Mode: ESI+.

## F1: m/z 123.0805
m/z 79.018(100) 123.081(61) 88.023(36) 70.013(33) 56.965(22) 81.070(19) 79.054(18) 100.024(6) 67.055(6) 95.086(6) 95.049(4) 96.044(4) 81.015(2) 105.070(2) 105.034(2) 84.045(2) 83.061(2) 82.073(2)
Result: C8H11O+; most likely C8H10O as [M+H]+. No structure assigned. Confidence 0.99. RT = 3.4 min.
Peak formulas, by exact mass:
- 123.081 = C8H11O+ precursor
- 95.086 = C7H11+ (CO lost)
- 95.049 = C6H7O+ (C2H4 lost)
- 81.070 = C6H9+ (C2H2O lost)
- 79.054 = C6H7+ (C2H4O lost)
- 79.018 = C5H3O+ (C3H8 lost)
- 67.055 = C5H7+ (C3H4O lost)

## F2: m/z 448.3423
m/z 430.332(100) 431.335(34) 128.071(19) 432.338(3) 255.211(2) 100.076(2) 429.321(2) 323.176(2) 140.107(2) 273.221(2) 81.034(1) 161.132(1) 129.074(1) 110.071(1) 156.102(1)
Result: Composition C27H46NO4+; not identified further. Class: Steroids and steroid derivatives. Confidence 1.00. RT = 3.5 min.
Peak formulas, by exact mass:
- 430.332 = C27H44NO3+ (H2O lost)
- 128.071 = C6H10NO2+

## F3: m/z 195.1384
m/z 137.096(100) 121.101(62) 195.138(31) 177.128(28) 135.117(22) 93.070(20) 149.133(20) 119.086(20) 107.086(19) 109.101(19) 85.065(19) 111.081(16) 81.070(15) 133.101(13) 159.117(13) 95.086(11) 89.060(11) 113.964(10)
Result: Composition C12H19O2+; not identified further. Confidence 1.00. RT = 3.6 min.
Peak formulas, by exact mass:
- 195.138 = C12H19O2+ precursor
- 177.128 = C12H17O+ (H2O lost)
- 159.117 = C12H15+ (2 H2O lost)
- 149.133 = C11H17+ (CH2O2 lost)
- 137.096 = C9H13O+ (C3H6O lost)
- 135.117 = C10H15+ (C2H4O2 lost)
- 133.101 = C10H13+ (C2H6O2 lost)
- 121.101 = C9H13+ (C3H6O2 lost)
- 119.086 = C9H11+ (C3H8O2 lost)
- 111.081 = C7H11O+ (C5H8O lost)
- 109.101 = C8H13+ (C4H6O2 lost)
- 107.086 = C8H11+ (C4H8O2 lost)
- 95.086 = C7H11+ (C5H8O2 lost)
- 93.070 = C7H9+ (C5H10O2 lost)
- 85.065 = C5H9O+ (C7H10O lost)
- 81.070 = C6H9+ (C6H10O2 lost)

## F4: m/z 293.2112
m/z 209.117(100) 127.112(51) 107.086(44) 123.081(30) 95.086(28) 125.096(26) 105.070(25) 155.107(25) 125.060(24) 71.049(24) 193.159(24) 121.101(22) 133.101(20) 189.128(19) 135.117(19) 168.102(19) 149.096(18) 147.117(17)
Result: Composition C18H29O3+; not identified further. Confidence 0.99. RT = 3.6 min.
Peak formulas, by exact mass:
- 209.117 = C12H17O3+ (C6H12 lost)
- 193.159 = C13H21O+ (C5H8O2 lost)
- 189.128 = C13H17O+ (C5H12O2 lost)
- 155.107 = C9H15O2+ (C9H14O lost)
- 149.096 = C10H13O+ (C8H16O2 lost)
- 147.117 = C11H15+ (C7H14O3 lost)
- 135.117 = C10H15+ (C8H14O3 lost)
- 133.101 = C10H13+ (C8H16O3 lost)
- 127.112 = C8H15O+ (C10H14O2 lost)
- 125.096 = C8H13O+ (C10H16O2 lost)
- 125.060 = C7H9O2+ (C11H20O lost)
- 123.081 = C8H11O+ (C10H18O2 lost)
- 121.101 = C9H13+ (C9H16O3 lost)
- 107.086 = C8H11+ (C10H18O3 lost)
- 105.070 = C8H9+ (C10H20O3 lost)
- 95.086 = C7H11+ (C11H18O3 lost)
- 71.049 = C4H7O+

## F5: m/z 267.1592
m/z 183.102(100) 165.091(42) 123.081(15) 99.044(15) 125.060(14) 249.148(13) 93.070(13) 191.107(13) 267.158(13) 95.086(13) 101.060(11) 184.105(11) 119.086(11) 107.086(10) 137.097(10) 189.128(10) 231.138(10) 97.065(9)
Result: Composition C15H23O4+; not identified further. Confidence 0.99. RT = 3.6 min.
Peak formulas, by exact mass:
- 267.158 = C15H23O4+ precursor
- 249.148 = C15H21O3+ (H2O lost)
- 231.138 = C15H19O2+ (2 H2O lost)
- 191.107 = C12H15O2+ (C3H8O2 lost)
- 189.128 = C13H17O+ (C2H6O3 lost)
- 183.102 = C10H15O3+ (C5H8O lost)
- 165.091 = C10H13O2+ (C5H10O2 lost)
- 137.097 = C9H13O+ (C6H10O3 lost)
- 125.060 = C7H9O2+ (C8H14O2 lost)
- 123.081 = C8H11O+ (C7H12O3 lost)
- 119.086 = C9H11+ (C6H12O4 lost)
- 107.086 = C8H11+ (C7H12O4 lost)
- 101.060 = C5H9O2+ (C10H14O2 lost)
- 99.044 = C5H7O2+ (C10H16O2 lost)
- 97.065 = C6H9O+ (C9H14O3 lost)
- 95.086 = C7H11+ (C8H12O4 lost)
- 93.070 = C7H9+ (C8H14O4 lost)

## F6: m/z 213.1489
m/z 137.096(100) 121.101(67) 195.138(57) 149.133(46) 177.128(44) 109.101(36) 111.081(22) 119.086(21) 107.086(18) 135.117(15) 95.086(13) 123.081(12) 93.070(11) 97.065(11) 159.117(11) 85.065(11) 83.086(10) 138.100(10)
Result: C12H21O3+; most likely C12H20O3 as [M+H]+. No structure assigned. Confidence 0.92. RT = 3.6 min.
Peak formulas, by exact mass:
- 195.138 = C12H19O2+ (H2O lost)
- 177.128 = C12H17O+ (2 H2O lost)
- 159.117 = C12H15+ (3 H2O lost)
- 149.133 = C11H17+ (CH2O2 + H2O lost)
- 137.096 = C9H13O+ (C3H8O2 lost)
- 135.117 = C10H15+ (C2H6O3 lost)
- 123.081 = C8H11O+ (C4H10O2 lost)
- 121.101 = C9H13+ (C3H8O3 lost)
- 119.086 = C9H11+ (C3H10O3 lost)
- 111.081 = C7H11O+ (C5H10O2 lost)
- 109.101 = C8H13+ (C4H8O3 lost)
- 107.086 = C8H11+ (C4H10O3 lost)
- 97.065 = C6H9O+ (C6H12O2 lost)
- 95.086 = C7H11+ (C5H10O3 lost)
- 93.070 = C7H9+ (C5H12O3 lost)
- 85.065 = C5H9O+ (C7H12O2 lost)
- 83.086 = C6H11+ (C6H10O3 lost)

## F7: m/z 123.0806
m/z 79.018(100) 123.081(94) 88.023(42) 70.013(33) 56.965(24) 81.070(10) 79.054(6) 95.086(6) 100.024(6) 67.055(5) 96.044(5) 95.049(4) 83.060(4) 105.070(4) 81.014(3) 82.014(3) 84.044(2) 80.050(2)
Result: C8H11O+; most likely C8H10O as [M+H]+. No structure assigned. Confidence 0.99. RT = 3.6 min.
Peak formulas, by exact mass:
- 123.081 = C8H11O+ precursor
- 95.086 = C7H11+ (CO lost)
- 95.049 = C6H7O+ (C2H4 lost)
- 81.070 = C6H9+ (C2H2O lost)
- 79.054 = C6H7+ (C2H4O lost)
- 79.018 = C5H3O+ (C3H8 lost)
- 67.055 = C5H7+ (C3H4O lost)

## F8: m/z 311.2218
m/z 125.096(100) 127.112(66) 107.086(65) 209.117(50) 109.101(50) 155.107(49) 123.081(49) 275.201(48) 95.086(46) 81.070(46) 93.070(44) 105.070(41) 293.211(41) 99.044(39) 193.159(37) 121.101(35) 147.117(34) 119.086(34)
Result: Composition C18H31O4+; not identified further. Confidence 1.00. RT = 3.7 min.
Peak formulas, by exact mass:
- 293.211 = C18H29O3+ (H2O lost)
- 275.201 = C18H27O2+ (2 H2O lost)
- 209.117 = C12H17O3+ (C6H14O lost)
- 193.159 = C13H21O+ (C5H10O3 lost)
- 155.107 = C9H15O2+ (C9H16O2 lost)
- 147.117 = C11H15+ (C7H16O4 lost)
- 127.112 = C8H15O+ (C10H16O3 lost)
- 125.096 = C8H13O+ (C10H18O3 lost)
- 123.081 = C8H11O+ (C10H20O3 lost)
- 121.101 = C9H13+ (C9H18O4 lost)
- 119.086 = C9H11+ (C9H20O4 lost)
- 109.101 = C8H13+
- 107.086 = C8H11+
- 105.070 = C8H9+
- 99.044 = C5H7O2+
- 95.086 = C7H11+
- 93.070 = C7H9+
- 81.070 = C6H9+

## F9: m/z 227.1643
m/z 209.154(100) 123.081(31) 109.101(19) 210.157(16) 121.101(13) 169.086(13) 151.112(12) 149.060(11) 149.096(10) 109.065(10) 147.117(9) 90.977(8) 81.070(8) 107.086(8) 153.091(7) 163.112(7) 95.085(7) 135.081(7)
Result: Composition C13H23O3+; not identified further. Confidence 1.00. RT = 3.8 min.
Peak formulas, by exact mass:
- 209.154 = C13H21O2+ (H2O lost)
- 169.086 = C9H13O3+ (C4H10 lost)
- 163.112 = C11H15O+ (C2H8O2 lost)
- 153.091 = C9H13O2+ (C4H10O lost)
- 151.112 = C10H15O+ (C3H8O2 lost)
- 149.096 = C10H13O+ (C3H10O2 lost)
- 147.117 = C11H15+ (C2H8O3 lost)
- 123.081 = C8H11O+ (C5H12O2 lost)
- 121.101 = C9H13+ (C4H10O3 lost)
- 109.101 = C8H13+ (C5H10O3 lost)
- 109.065 = C7H9O+ (C6H14O2 lost)
- 107.086 = C8H11+ (C5H12O3 lost)
- 95.085 = C7H11+ (C6H12O3 lost)
- 81.070 = C6H9+ (C7H14O3 lost)

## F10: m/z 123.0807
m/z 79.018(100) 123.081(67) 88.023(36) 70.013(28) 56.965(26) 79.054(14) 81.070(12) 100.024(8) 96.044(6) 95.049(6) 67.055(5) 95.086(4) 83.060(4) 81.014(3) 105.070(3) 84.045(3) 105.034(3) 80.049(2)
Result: C8H11O+; most likely C8H10O as [M+H]+. No structure assigned. Confidence 0.99. RT = 3.8 min.
Peak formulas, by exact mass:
- 123.081 = C8H11O+ precursor
- 95.049 = C6H7O+ (C2H4 lost)
- 81.070 = C6H9+ (C2H2O lost)
- 79.054 = C6H7+ (C2H4O lost)
- 79.018 = C5H3O+ (C3H8 lost)
- 67.055 = C5H7+ (C3H4O lost)

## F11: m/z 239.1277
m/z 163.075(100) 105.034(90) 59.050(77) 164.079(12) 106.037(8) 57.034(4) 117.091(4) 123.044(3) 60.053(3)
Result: C13H19O4+; most likely C13H18O4 as [M+H]+. No structure assigned. Class: Benzene and substituted derivatives. Confidence 0.99. RT = 3.9 min.
Structure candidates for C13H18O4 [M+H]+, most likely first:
- 1-(1-hydroxypropan-2-yloxy)propan-2-yl benzoate, CC(CO)OCC(C)OC(=O)c1ccccc1 5%
- 3-(3-hydroxypropoxy)propyl benzoate, O=C(OCCCOCCCO)c1ccccc1 4%
- 1-(2-hydroxypropoxy)propan-2-yl benzoate, CC(O)COCC(C)OC(=O)c1ccccc1 3%
- not listed 88%
Peak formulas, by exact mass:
- 163.075 = C10H11O2+ (C3H8O2 lost)
- 105.034 = C7H5O+ (C6H14O3 lost)
- 59.050 = C3H7O+ (C10H12O3 lost)

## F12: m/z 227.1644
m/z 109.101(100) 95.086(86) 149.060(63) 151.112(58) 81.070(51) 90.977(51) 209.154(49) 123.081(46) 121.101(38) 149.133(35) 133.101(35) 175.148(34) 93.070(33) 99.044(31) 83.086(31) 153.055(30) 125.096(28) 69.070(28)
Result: C13H23O3+; most likely C13H22O3 as [M+H]+. No structure assigned. Confidence 0.91. RT = 3.9 min.
Structure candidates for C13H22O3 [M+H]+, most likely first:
- 5,5-dimethyl-11,12-dioxatricyclo[8.2.1.01,6]tridecan-10-ol, CC1(C)CCCC23CC(O)(CCCC12)OO3 6%
- 6,6-dimethyl-2,5,10-undecanetrione, CC(=O)CCCC(C)(C)C(=O)CCC(C)=O 4%
- not listed 90%
Peak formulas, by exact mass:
- 209.154 = C13H21O2+ (H2O lost)
- 151.112 = C10H15O+ (C3H8O2 lost)
- 149.133 = C11H17+ (C2H6O3 lost)
- 133.101 = C10H13+ (C3H10O3 lost)
- 125.096 = C8H13O+ (C5H10O2 lost)
- 123.081 = C8H11O+ (C5H12O2 lost)
- 121.101 = C9H13+ (C4H10O3 lost)
- 109.101 = C8H13+ (C5H10O3 lost)
- 99.044 = C5H7O2+ (C8H16O lost)
- 95.086 = C7H11+ (C6H12O3 lost)
- 93.070 = C7H9+ (C6H14O3 lost)
- 83.086 = C6H11+ (C7H12O3 lost)
- 81.070 = C6H9+ (C7H14O3 lost)
- 69.070 = C5H9+ (C8H14O3 lost)

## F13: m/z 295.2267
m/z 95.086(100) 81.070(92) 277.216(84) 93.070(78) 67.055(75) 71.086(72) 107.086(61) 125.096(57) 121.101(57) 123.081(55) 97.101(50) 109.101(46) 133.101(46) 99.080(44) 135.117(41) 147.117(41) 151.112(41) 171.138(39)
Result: Composition C18H31O3+; not identified further. Confidence 1.00. RT = 4.0 min.
Peak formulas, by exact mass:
- 277.216 = C18H29O2+ (H2O lost)
- 171.138 = C10H19O2+ (C8H12O lost)
- 151.112 = C10H15O+ (C8H16O2 lost)
- 147.117 = C11H15+ (C7H16O3 lost)
- 135.117 = C10H15+ (C8H16O3 lost)
- 133.101 = C10H13+ (C8H18O3 lost)
- 125.096 = C8H13O+ (C10H18O2 lost)
- 123.081 = C8H11O+ (C10H20O2 lost)
- 121.101 = C9H13+ (C9H18O3 lost)
- 109.101 = C8H13+ (C10H18O3 lost)
- 107.086 = C8H11+ (C10H20O3 lost)
- 99.080 = C6H11O+ (C12H20O2 lost)
- 97.101 = C7H13+ (C11H18O3 lost)
- 95.086 = C7H11+
- 93.070 = C7H9+
- 81.070 = C6H9+
- 71.086 = C5H11+
- 67.055 = C5H7+

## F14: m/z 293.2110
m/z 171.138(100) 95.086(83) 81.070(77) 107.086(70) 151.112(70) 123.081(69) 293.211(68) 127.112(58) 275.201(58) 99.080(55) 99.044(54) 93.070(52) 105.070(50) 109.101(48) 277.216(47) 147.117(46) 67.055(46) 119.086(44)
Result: Composition C18H29O3+; not identified further. Confidence 1.00. RT = 4.0 min.
Peak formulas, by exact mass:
- 293.211 = C18H29O3+ precursor
- 275.201 = C18H27O2+ (H2O lost)
- 171.138 = C10H19O2+ (C8H10O lost)
- 151.112 = C10H15O+ (C8H14O2 lost)
- 147.117 = C11H15+ (C7H14O3 lost)
- 127.112 = C8H15O+ (C10H14O2 lost)
- 123.081 = C8H11O+ (C10H18O2 lost)
- 119.086 = C9H11+ (C9H18O3 lost)
- 109.101 = C8H13+ (C10H16O3 lost)
- 107.086 = C8H11+ (C10H18O3 lost)
- 105.070 = C8H9+ (C10H20O3 lost)
- 99.080 = C6H11O+ (C12H18O2 lost)
- 99.044 = C5H7O2+ (C13H22O lost)
- 95.086 = C7H11+ (C11H18O3 lost)
- 93.070 = C7H9+
- 81.070 = C6H9+
- 67.055 = C5H7+

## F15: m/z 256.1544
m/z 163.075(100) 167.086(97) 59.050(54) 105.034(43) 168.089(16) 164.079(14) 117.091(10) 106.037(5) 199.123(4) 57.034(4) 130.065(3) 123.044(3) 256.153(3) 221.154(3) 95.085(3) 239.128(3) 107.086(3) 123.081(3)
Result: C13H22NO4+; most likely C13H18O4 as [M+NH4]+. No structure assigned. Class: Benzene and substituted derivatives. Confidence 0.98. RT = 4.0 min.
Structure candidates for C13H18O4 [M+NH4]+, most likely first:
- 1-(2-hydroxypropoxy)propan-2-yl benzoate, CC(O)COCC(C)OC(=O)c1ccccc1 14%
- 1-(1-hydroxypropan-2-yloxy)propan-2-yl benzoate, CC(CO)OCC(C)OC(=O)c1ccccc1 9%
- 2-(2-hydroxypropoxy)propyl benzoate, CC(O)COC(C)COC(=O)c1ccccc1 5%
- 2-(1-hydroxypropan-2-yloxy)propyl benzoate, CC(CO)OC(C)COC(=O)c1ccccc1 4%
- 3-(3-hydroxypropoxy)propyl benzoate, O=C(OCCCOCCCO)c1ccccc1 3%
- not listed 65%
Peak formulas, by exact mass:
- 256.153 = C13H22NO4+ precursor
- 167.086 = C13H11+ (H11NO4 lost)
- 163.075 = C10H11O2+ (C3H11NO2 lost)
- 117.091 = C6H13O2+ (C7H9NO2 lost)
- 105.034 = C7H5O+ (C6H17NO3 lost)
- 59.050 = C3H7O+ (C10H15NO3 lost)

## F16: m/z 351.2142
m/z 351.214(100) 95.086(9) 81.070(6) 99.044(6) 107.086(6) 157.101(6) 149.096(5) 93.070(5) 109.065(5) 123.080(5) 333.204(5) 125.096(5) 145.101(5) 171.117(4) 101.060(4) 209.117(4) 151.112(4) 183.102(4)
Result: C18H32NaO5+; most likely C18H32O5 as [M+Na]+. No structure assigned. Another ion of the same compound would help confirm this. Confidence 0.91. RT = 4.0 min.
Peak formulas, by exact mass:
- 351.214 = C18H32NaO5+ precursor
- 333.204 = C18H30NaO4+ (H2O lost)
- 209.117 = C12H17O3+ (C6H15NaO2 lost)
- 183.102 = C10H15O3+ (C8H17NaO2 lost)
- 171.117 = C13H15+ (C5H17NaO5 lost)
- 157.101 = C12H13+ (C6H19NaO5 lost)
- 151.112 = C10H15O+
- 149.096 = C10H13O+
- 145.101 = C11H13+
- 125.096 = C8H13O+
- 123.080 = C8H11O+
- 109.065 = C7H9O+
- 107.086 = C8H11+
- 101.060 = C5H9O2+
- 99.044 = C5H7O2+
- 95.086 = C7H11+
- 93.070 = C7H9+
- 81.070 = C6H9+

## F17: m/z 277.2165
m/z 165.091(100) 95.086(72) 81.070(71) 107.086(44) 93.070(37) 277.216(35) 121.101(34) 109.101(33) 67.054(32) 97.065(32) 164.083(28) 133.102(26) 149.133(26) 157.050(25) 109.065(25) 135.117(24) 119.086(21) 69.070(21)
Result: Precursor ion composition C18H29O2+; no structure assigned. Possibly an in-source product of F14. RT = 4.0 min.
Peak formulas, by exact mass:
- 277.216 = C18H29O2+ precursor
- 165.091 = C10H13O2+ (C8H16 lost)
- 164.083 = C10H12O2+•
- 149.133 = C11H17+ (C7H12O2 lost)
- 135.117 = C10H15+ (C8H14O2 lost)
- 133.102 = C10H13+ (C8H16O2 lost)
- 121.101 = C9H13+ (C9H16O2 lost)
- 119.086 = C9H11+ (C9H18O2 lost)
- 109.101 = C8H13+ (C10H16O2 lost)
- 109.065 = C7H9O+ (C11H20O lost)
- 107.086 = C8H11+ (C10H18O2 lost)
- 97.065 = C6H9O+ (C12H20O lost)
- 95.086 = C7H11+ (C11H18O2 lost)
- 93.070 = C7H9+ (C11H20O2 lost)
- 81.070 = C6H9+ (C12H20O2 lost)
- 69.070 = C5H9+
- 67.054 = C5H7+

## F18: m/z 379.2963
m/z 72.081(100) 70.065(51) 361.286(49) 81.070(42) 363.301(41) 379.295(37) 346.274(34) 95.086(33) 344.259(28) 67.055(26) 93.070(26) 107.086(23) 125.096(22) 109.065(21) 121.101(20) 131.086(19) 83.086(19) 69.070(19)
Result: Best ion formula, uncertain: C22H39N2O3+. Confidence 0.89. RT = 4.0 min.
Peak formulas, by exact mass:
- 379.295 = C22H39N2O3+ precursor
- 361.286 = C22H37N2O2+ (H2O lost)
- 344.259 = C22H34NO2+ (H2O + NH3 lost)
- 131.086 = C10H11+
- 125.096 = C8H13O+
- 121.101 = C9H13+
- 109.065 = C7H9O+
- 107.086 = C8H11+
- 95.086 = C7H11+
- 93.070 = C7H9+
- 83.086 = C6H11+
- 81.070 = C6H9+
- 72.081 = C4H10N+
- 70.065 = C4H8N+
- 69.070 = C5H9+
- 67.055 = C5H7+

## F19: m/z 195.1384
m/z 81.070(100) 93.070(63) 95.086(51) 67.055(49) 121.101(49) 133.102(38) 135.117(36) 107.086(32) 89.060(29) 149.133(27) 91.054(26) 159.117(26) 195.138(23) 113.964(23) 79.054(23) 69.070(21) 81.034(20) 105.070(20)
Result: Composition C12H19O2+; not identified further. Confidence 1.00. RT = 4.1 min.
Peak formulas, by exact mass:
- 195.138 = C12H19O2+ precursor
- 159.117 = C12H15+ (2 H2O lost)
- 149.133 = C11H17+ (CH2O2 lost)
- 135.117 = C10H15+ (C2H4O2 lost)
- 133.102 = C10H13+ (C2H6O2 lost)
- 121.101 = C9H13+ (C3H6O2 lost)
- 107.086 = C8H11+ (C4H8O2 lost)
- 105.070 = C8H9+ (C4H10O2 lost)
- 95.086 = C7H11+ (C5H8O2 lost)
- 93.070 = C7H9+ (C5H10O2 lost)
- 91.054 = C7H7+ (C5H12O2 lost)
- 81.070 = C6H9+ (C6H10O2 lost)
- 81.034 = C5H5O+ (C7H14O lost)
- 79.054 = C6H7+ (C6H12O2 lost)
- 69.070 = C5H9+ (C7H10O2 lost)
- 67.055 = C5H7+ (C7H12O2 lost)

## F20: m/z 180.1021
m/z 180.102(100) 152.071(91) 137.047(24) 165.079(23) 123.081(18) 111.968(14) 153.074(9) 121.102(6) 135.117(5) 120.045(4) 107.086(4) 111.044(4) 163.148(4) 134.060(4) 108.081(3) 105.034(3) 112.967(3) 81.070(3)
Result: Composition C10H14NO2+; not identified further. May be an in-source fragment. Confidence 1.00. RT = 4.1 min.
Peak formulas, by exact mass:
- 180.102 = C10H14NO2+ precursor
- 165.079 = C9H11NO2+•
- 152.071 = C8H10NO2+ (C2H4 lost)
- 137.047 = C7H7NO2+•
- 123.081 = C8H11O+ (C2H3NO lost)
- 121.102 = C9H13+ (CHNO2 lost)
- 120.045 = C7H6NO+ (C3H8O lost)
- 111.044 = C6H7O2+ (C4H7N lost)
- 107.086 = C8H11+ (C2H3NO2 lost)

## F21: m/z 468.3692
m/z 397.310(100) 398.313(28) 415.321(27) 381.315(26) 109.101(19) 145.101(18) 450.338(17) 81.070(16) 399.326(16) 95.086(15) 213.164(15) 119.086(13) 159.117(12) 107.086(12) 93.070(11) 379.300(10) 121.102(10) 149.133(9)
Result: Level 3: C27H46O5 | [M+NH4]+ | trihydroxycholestanoic acid or isomer | CC(CCCC(C)C1CCC2C3C(O)CC4CC(O)CCC4(C)C3CC(O)C12C)C(=O)O The spectrum does not separate it from CCC1C(O)C2C(CC(O)C3(C)C(C(C)CC(C)C(=O)O)CCC23)C2(C)CCC(O)CC12. Compound class: Steroids and steroid derivatives. RT = 4.4 min.
Peak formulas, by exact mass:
- 415.321 = C27H43O3+ (2 H2O + NH3 lost)
- 397.310 = C27H41O2+ (H9NO3 lost)
- 379.300 = C27H39O+ (H11NO4 lost)
- 213.164 = C16H21+
- 159.117 = C12H15+
- 145.101 = C11H13+
- 121.102 = C9H13+
- 119.086 = C9H11+
- 109.101 = C8H13+
- 107.086 = C8H11+
- 95.086 = C7H11+
- 93.070 = C7H9+
- 81.070 = C6H9+

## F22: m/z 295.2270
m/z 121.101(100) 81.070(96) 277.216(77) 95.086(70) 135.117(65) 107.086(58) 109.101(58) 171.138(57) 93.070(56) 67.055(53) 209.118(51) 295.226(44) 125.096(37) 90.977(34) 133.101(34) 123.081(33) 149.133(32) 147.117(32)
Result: Composition C18H31O3+; not identified further. Confidence 1.00. RT = 4.4 min.
Peak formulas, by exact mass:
- 295.226 = C18H31O3+ precursor
- 277.216 = C18H29O2+ (H2O lost)
- 209.118 = C12H17O3+ (C6H14 lost)
- 171.138 = C10H19O2+ (C8H12O lost)
- 149.133 = C11H17+ (C7H14O3 lost)
- 147.117 = C11H15+ (C7H16O3 lost)
- 135.117 = C10H15+ (C8H16O3 lost)
- 133.101 = C10H13+ (C8H18O3 lost)
- 125.096 = C8H13O+ (C10H18O2 lost)
- 123.081 = C8H11O+ (C10H20O2 lost)
- 121.101 = C9H13+ (C9H18O3 lost)
- 109.101 = C8H13+ (C10H18O3 lost)
- 107.086 = C8H11+ (C10H20O3 lost)
- 95.086 = C7H11+
- 93.070 = C7H9+
- 81.070 = C6H9+
- 67.055 = C5H7+

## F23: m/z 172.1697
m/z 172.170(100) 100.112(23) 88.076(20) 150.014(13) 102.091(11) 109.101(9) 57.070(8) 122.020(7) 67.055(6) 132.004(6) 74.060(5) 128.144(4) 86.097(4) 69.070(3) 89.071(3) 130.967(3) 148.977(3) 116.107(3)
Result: C10H22NO+; most likely C10H21NO as [M+H]+. No structure assigned. Confidence 0.95. RT = 4.5 min.
Structure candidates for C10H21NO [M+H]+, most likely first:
- N,N-Dimethyloctanamide, CCCCCCCC(=O)N(C)C 8%
- N-pentylpentanamide, CCCCCNC(=O)CCCC 5%
- Decanamide, CCCCCCCCCC(N)=O 5%
- not listed 82%
Peak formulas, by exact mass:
- 172.170 = C10H22NO+ precursor
- 128.144 = C8H18N+ (C2H4O lost)
- 116.107 = C6H14NO+ (C4H8 lost)
- 109.101 = C8H13+ (C2H9NO lost)
- 102.091 = C5H12NO+ (C5H10 lost)
- 100.112 = C6H14N+ (C4H8O lost)
- 88.076 = C4H10NO+ (C6H12 lost)
- 86.097 = C5H12N+ (C5H10O lost)
- 74.060 = C3H8NO+ (C7H14 lost)
- 69.070 = C5H9+ (C5H13NO lost)
- 67.055 = C5H7+ (C5H15NO lost)
- 57.070 = C4H9+ (C6H13NO lost)

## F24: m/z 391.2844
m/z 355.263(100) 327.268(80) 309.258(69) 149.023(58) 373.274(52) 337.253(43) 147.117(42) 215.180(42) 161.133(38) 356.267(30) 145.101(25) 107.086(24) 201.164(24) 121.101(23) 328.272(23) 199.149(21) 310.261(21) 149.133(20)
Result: Putatively 12-Ketolithocholic acid (C24H38O4, [M+H]+): CC(CCC(=O)O)C1CCC2C3CCC4CC(O)CCC4(C)C3CC(=O)C12C. Belongs to Steroids and steroid derivatives. RT = 4.5 min.
Peak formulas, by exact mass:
- 373.274 = C24H37O3+ (H2O lost)
- 355.263 = C24H35O2+ (2 H2O lost)
- 337.253 = C24H33O+ (3 H2O lost)
- 327.268 = C23H35O+ (CH2O2 + H2O lost)
- 309.258 = C23H33+ (CH6O4 lost)
- 215.180 = C16H23+ (C8H16O4 lost)
- 201.164 = C15H21+ (C9H18O4 lost)
- 199.149 = C15H19+ (C9H20O4 lost)
- 161.133 = C12H17+
- 149.133 = C11H17+
- 147.117 = C11H15+
- 145.101 = C11H13+
- 121.101 = C9H13+
- 107.086 = C8H11+

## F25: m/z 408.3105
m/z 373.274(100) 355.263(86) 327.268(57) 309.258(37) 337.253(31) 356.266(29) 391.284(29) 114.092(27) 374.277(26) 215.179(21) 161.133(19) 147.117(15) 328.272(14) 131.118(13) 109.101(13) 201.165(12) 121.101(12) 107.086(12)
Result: Composition C24H42NO4+; not identified further. Class: Steroids and steroid derivatives. Confidence 1.00. RT = 4.5 min.
Peak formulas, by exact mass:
- 391.284 = C24H39O4+ (NH3 lost)
- 373.274 = C24H37O3+ (H2O + NH3 lost)
- 355.263 = C24H35O2+ (2 H2O + NH3 lost)
- 337.253 = C24H33O+ (H9NO3 lost)
- 327.268 = C23H35O+ (CH7NO3 lost)
- 309.258 = C23H33+ (CH9NO4 lost)
- 215.179 = C16H23+ (C8H19NO4 lost)
- 201.165 = C15H21+
- 161.133 = C12H17+
- 147.117 = C11H15+
- 121.101 = C9H13+
- 109.101 = C8H13+
- 107.086 = C8H11+

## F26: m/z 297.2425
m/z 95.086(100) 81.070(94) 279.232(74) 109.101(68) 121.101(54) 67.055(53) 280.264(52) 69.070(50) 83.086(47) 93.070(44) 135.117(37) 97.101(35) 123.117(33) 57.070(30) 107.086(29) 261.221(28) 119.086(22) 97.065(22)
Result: Composition C18H33O3+; not identified further. Confidence 1.00. RT = 4.6 min.
Peak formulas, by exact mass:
- 279.232 = C18H31O2+ (H2O lost)
- 261.221 = C18H29O+ (2 H2O lost)
- 135.117 = C10H15+ (C8H18O3 lost)
- 123.117 = C9H15+ (C9H18O3 lost)
- 121.101 = C9H13+ (C9H20O3 lost)
- 119.086 = C9H11+ (C9H22O3 lost)
- 109.101 = C8H13+ (C10H20O3 lost)
- 107.086 = C8H11+ (C10H22O3 lost)
- 97.101 = C7H13+
- 97.065 = C6H9O+
- 95.086 = C7H11+
- 93.070 = C7H9+
- 83.086 = C6H11+
- 81.070 = C6H9+
- 69.070 = C5H9+
- 67.055 = C5H7+
- 57.070 = C4H9+

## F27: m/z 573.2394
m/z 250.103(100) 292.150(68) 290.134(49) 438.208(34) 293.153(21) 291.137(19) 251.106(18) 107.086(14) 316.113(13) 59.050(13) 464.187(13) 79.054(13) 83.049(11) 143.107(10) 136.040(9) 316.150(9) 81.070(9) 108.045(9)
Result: C33H34FN2O6+; most likely C33H33FN2O6 as [M+H]+. No structure assigned. Confidence 0.94. RT = 4.6 min.
Peak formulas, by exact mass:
- 316.150 = C22H19FN+
- 292.150 = C20H19FN+
- 290.134 = C20H17FN+
- 250.103 = C17H13FN+
- 143.107 = C8H15O2+
- 108.045 = C6H6NO+
- 107.086 = C8H11+
- 83.049 = C5H7O+
- 81.070 = C6H9+
- 79.054 = C6H7+
- 59.050 = C3H7O+

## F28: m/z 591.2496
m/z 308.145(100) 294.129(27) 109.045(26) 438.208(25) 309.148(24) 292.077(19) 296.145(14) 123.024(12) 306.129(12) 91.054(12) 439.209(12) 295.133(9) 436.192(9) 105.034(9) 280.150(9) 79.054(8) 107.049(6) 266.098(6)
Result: C33H36FN2O7+; most likely C33H35FN2O7 as [M+H]+. No structure assigned. Confidence 0.95. RT = 4.7 min.
Peak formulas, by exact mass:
- 306.129 = C20H17FNO+
- 294.129 = C19H17FNO+
- 280.150 = C19H19FN+
- 266.098 = C17H13FNO+
- 123.024 = C7H4FO+
- 109.045 = C7H6F+
- 107.049 = C7H7O+
- 105.034 = C7H5O+
- 91.054 = C7H7+
- 79.054 = C6H7+

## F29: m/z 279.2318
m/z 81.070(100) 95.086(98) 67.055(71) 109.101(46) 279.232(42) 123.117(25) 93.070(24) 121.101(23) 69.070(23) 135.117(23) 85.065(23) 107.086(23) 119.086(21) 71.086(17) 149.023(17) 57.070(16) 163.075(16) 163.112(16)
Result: Composition C18H31O2+; not identified further. Class: Fatty Acyls. Confidence 1.00. RT = 4.7 min.
Peak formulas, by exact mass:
- 279.232 = C18H31O2+ precursor
- 163.112 = C11H15O+ (C7H16O lost)
- 135.117 = C10H15+ (C8H16O2 lost)
- 123.117 = C9H15+ (C9H16O2 lost)
- 121.101 = C9H13+ (C9H18O2 lost)
- 119.086 = C9H11+ (C9H20O2 lost)
- 109.101 = C8H13+ (C10H18O2 lost)
- 107.086 = C8H11+ (C10H20O2 lost)
- 95.086 = C7H11+ (C11H20O2 lost)
- 93.070 = C7H9+ (C11H22O2 lost)
- 85.065 = C5H9O+ (C13H22O lost)
- 81.070 = C6H9+ (C12H22O2 lost)
- 71.086 = C5H11+
- 69.070 = C5H9+
- 67.055 = C5H7+
- 57.070 = C4H9+
